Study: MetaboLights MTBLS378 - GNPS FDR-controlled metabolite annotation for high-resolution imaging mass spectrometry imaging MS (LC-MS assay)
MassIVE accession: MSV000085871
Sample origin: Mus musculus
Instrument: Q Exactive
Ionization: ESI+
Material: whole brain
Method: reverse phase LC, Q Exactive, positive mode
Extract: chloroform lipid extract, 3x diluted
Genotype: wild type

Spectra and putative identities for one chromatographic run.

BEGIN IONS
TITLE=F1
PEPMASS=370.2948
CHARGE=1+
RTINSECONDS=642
370.299 66 precursor
353.268 106
227.128 999 C12H19O4+
202.181 26
165.091 160 C10H13O2+
142.159 198
139.075 24
133.086 60
121.065 276 C8H9O+
100.113 41
93.070 20
89.060 133
85.102 97 C6H13+
71.086 161 C5H11+
57.071 79 C4H9+
END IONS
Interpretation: Ion formula C21H40NO4+; adduct and structure open.

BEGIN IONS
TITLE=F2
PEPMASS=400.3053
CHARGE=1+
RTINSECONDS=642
309.206 225
281.212 27
221.118 42
193.123 22
115.039 46 C5H7O3+
85.029 999 C4H5O2+
71.104 52
71.100 93
60.082 131 C3H10N+
END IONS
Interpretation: Level 3: CAR 15:1;O | C22H41NO5 | [M+H]+. Only the carbons, unsaturation and extra oxygens of the chain are known.

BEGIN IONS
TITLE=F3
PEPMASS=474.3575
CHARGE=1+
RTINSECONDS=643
474.359 999 precursor
401.699 36
287.054 31
253.241 28
95.086 55 C7H11+
93.070 41 C7H9+
85.029 274 C4H5O2+
81.071 30 C6H9+
79.055 26 C6H7+
77.057 23
69.071 35 C5H9+
67.055 39 C5H7+
60.082 47 C3H10N+
END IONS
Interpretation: Ion formula C29H48NO4+; adduct and structure open. Likely class: Fatty Acyls.

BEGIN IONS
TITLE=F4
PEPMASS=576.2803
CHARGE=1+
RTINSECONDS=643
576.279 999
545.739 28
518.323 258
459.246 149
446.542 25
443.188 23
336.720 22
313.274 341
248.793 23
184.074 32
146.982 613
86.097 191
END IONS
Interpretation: Unknown.

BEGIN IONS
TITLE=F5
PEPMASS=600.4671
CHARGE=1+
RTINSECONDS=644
600.468 999 precursor
583.444 84
415.251 13
184.074 20
177.113 16 C8H17O4+
133.086 137 C6H13O3+
117.091 11 C6H13O2+
89.060 438 C4H9O2+
87.045 37
85.102 54 C6H13+
73.066 18 C4H9O+
71.086 69 C5H11+
57.071 113 C4H9+
END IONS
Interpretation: C30H62O10, seen as [M+NH4]+. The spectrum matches Polidocanol, CCCCCCCCCCCCOCCOCCOCCOCCOCCOCCOCCOCCOCCO (MSI level 2). Chain isomers are possible. Compound class: Organic oxygen compounds / Organooxygen compounds.

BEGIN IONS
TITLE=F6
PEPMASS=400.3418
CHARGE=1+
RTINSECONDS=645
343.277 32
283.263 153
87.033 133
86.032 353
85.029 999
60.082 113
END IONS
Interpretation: Not annotated.

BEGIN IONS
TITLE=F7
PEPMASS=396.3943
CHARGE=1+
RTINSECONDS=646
396.395 928 precursor
353.352 190
310.310 103 C20H40NO+ (loss of C4H10N2)
308.295 59 C20H38NO+ (loss of C4H12N2)
98.097 40 C6H12N+
89.108 40
84.082 23
70.066 999 C4H8N+
END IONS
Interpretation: Ion formula C24H50N3O+; adduct and structure open.

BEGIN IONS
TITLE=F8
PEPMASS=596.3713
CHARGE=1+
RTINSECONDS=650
596.370 602 precursor
184.073 999
104.108 47 C5H14NO+
86.097 161 C5H12N+
71.100 59
71.096 91
END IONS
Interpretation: Fragments are those of a lysophosphatidylcholine. Mass fits LPC 24:6, C32H54NO7P, as [M+H]+.

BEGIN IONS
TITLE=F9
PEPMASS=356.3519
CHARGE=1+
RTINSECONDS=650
356.352 999 precursor
311.295 83 C20H39O2+ (loss of C2H7N)
280.084 60
132.008 56
60.082 117 C3H10N+
END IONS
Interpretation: Ion formula C22H46NO2+; adduct and structure open.

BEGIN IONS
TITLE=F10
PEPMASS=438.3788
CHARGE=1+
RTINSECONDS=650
438.384 285 precursor
421.355 999 C23H49O6+ (loss of NH3)
253.130 44
239.150 183 C10H23O6+
174.082 41
134.875 34
133.086 265
127.056 37
122.163 35
120.034 43
89.060 444
85.102 86 C6H13+
71.086 286 C5H11+
57.071 185 C4H9+
END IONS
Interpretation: C23H52NO6+; most likely C23H48O6 as [M+NH4]+. No structure assigned. Likely class: Organooxygen compounds.
Candidates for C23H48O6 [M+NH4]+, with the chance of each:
  2-[2-[2-[2-(2-tridecoxyethoxy)ethoxy]ethoxy]ethoxy]ethanol, CCCCCCCCCCCCCOCCOCCOCCOCCOCCO 30%
  something else 70%

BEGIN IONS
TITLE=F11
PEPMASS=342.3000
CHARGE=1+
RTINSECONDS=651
300.263 35
283.263 344 C18H35O2+ (loss of C2H5NO)
86.032 248
85.029 999 C4H5O2+
END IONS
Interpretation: Ion formula C20H40NO3+; adduct and structure open.

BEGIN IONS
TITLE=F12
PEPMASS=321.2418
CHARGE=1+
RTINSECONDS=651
321.242 999 precursor
311.877 18
237.149 152 C14H21O3+ (loss of C6H12)
219.174 35 C15H23O+
209.117 219 C12H17O3+
191.143 74 C13H19O+
186.042 16
181.086 596 C10H13O3+
163.112 116 C11H15O+
135.080 532 C9H11O+
127.008 19
123.117 14
120.847 14
114.106 14
107.050 602 C7H7O+
102.093 16
95.029 14
57.071 317 C4H9+
50.033 15
END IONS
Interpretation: Ion formula C20H33O3+; adduct and structure open. Likely class: Benzene and substituted derivatives.

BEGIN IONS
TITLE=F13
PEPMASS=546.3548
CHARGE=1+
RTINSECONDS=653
546.355 999 precursor
528.346 26
184.073 721
125.000 53 C2H6O4P+
104.107 562 C5H14NO+
86.097 144 C5H12N+
60.082 44 C3H10N+
END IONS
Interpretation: Lipid: LPC 20:3 (C28H52NO7P, [M+H]+). The chain is known only by its carbons and double bonds.

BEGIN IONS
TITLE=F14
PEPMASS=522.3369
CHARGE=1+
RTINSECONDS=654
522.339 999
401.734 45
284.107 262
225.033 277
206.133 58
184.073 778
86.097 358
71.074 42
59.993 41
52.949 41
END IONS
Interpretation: Unknown.

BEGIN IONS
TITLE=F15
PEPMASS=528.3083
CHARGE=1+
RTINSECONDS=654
528.307 801 precursor
510.292 23
387.289 999 C25H39O3+
147.117 29
145.101 34
133.101 59 C10H13+
131.085 36
121.101 59 C9H13+
119.086 98 C9H11+
117.070 33
109.101 37
107.086 75 C8H11+
105.070 79 C8H9+
95.086 99 C7H11+
93.070 141 C7H9+
91.055 104 C7H7+
81.071 140 C6H9+
79.055 120 C6H7+
69.071 58 C5H9+
67.055 140 C5H7+
57.034 28
55.055 31
END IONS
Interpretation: LPE 22:5, C27H46NO7P, [M+H]+; lysophosphatidylethanolamine by its class-specific fragments. Double-bond position and branching are not determined.

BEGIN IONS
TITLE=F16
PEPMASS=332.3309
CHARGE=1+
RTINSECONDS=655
332.332 999 precursor
243.282 20
240.270 156 C16H34N+ (loss of C7H8)
189.002 22
171.138 30
91.055 255 C7H7+
58.066 40 C3H8N+
END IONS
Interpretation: Benzyl-dimethyl-tetradecylammonium, CCCCCCCCCCCCCC[N+](C)(C)Cc1ccccc1 or a close isomer (C23H42N, [M]+). Likely class: Benzene and substituted derivatives.
Candidates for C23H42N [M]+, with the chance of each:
  Benzyl-dimethyl-tetradecylammonium, CCCCCCCCCCCCCC[N+](C)(C)Cc1ccccc1 95%
  something else 5%

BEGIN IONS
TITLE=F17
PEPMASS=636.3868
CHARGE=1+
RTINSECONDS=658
636.391 384 precursor
616.538 29
263.181 24
184.074 999
125.000 31
104.107 21
86.097 134 C5H12N+
END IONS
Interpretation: Ion formula C31H59NO10P+; adduct and structure open. Likely class: Glycerophospholipids.

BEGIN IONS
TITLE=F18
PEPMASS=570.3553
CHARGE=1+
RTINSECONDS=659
570.356 999 precursor
552.347 23
184.073 816
133.087 30
125.000 53 C2H6O4P+
104.107 676 C5H14NO+
89.060 71
86.097 183 C5H12N+
72.070 30
60.082 61 C3H10N+
END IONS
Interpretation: [M+H]+ of LPC 22:5, C30H52NO7P (rule-based lipid annotation). The chain is known only by its carbons and double bonds.
